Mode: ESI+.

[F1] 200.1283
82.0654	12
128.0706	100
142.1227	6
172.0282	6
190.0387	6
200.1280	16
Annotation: Ion C10H18NO3+, likely [M+H]+ of C10H17NO3; structure open. Eluted at 27 s.
Peaks: 82.0654: C5H8N+ | 128.0706: C6H10NO2+ (C4H8O lost) | 142.1227: C8H16NO+ (C2H2O2 lost) | 200.1280: C10H18NO3+ (precursor)
Candidates for C10H17NO3 [M+H]+, with the chance of each: CCC(=O)CC1CCCC(C(=O)O)N1 (in silico): 14% | something else: 86%

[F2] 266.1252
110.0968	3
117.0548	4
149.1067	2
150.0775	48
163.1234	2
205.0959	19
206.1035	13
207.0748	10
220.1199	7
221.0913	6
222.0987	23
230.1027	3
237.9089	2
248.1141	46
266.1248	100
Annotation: Ion C11H16N5O3+, likely [M+H]+ of C11H15N5O3; structure open. Eluted at 33 s.
Peaks: 110.0968: C7H12N+ | 117.0548: C5H9O3+ | 149.1067: C9H13N2+ | 150.0775: C6H8N5+ | 163.1234: C10H15N2+ | 205.0959: C9H11N5O+• | 206.1035: C9H12N5O+ (C2H4O2 lost) | 207.0748: C8H9N5O2+• | 220.1199: C10H14N5O+ (CH2O2 lost) | 222.0987: C9H12N5O2+ (C2H4O lost) | 248.1141: C11H14N5O2+ (H2O lost) | 266.1248: C11H16N5O3+ (precursor)
Candidates for C11H15N5O3 [M+H]+, with the chance of each: CC(O)C(O)c1cnc2[nH]c(N(C)C)nc(=O)c2n1 (in silico): 16% | something else: 84%

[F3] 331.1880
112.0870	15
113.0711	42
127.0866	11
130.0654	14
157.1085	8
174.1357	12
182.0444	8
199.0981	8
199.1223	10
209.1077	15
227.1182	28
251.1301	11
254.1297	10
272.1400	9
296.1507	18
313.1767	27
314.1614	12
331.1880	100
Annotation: Level 4: C16H22N6O2 | [M+H]+. Eluted at 34 s.
Peaks: 112.0870: C5H10N3+ | 113.0711: C5H9N2O+ | 127.0866: C6H11N2O+ | 130.0654: C9H8N+ | 157.1085: C6H13N4O+ | 174.1357: C6H16N5O+ | 199.0981: C11H11N4+ | 199.1223: C13H15N2+ | 209.1077: C14H13N2+ | 227.1182: C14H15N2O+ | 251.1301: C15H15N4+ (CH8N2O2 lost) | 254.1297: C15H16N3O+ (CH7N3O lost) | 272.1400: C15H18N3O2+ (CH5N3 lost) | 296.1507: C16H18N5O+ (H2O + NH3 lost) | 313.1767: C16H21N6O+ (H2O lost) | 314.1614: C16H20N5O2+ (NH3 lost) | 331.1880: C16H23N6O2+ (precursor)

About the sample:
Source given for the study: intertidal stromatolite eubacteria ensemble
Instrument: Q Exactive
Preparation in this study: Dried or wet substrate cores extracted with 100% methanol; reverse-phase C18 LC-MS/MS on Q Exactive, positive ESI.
This injection: setting: Middle of pool; core depth: 0-1cm; extract: methanol (100%); material: stromatolite substrate core; time: day 2; method: C18 reverse phase, positive ESI, Q Exactive
Data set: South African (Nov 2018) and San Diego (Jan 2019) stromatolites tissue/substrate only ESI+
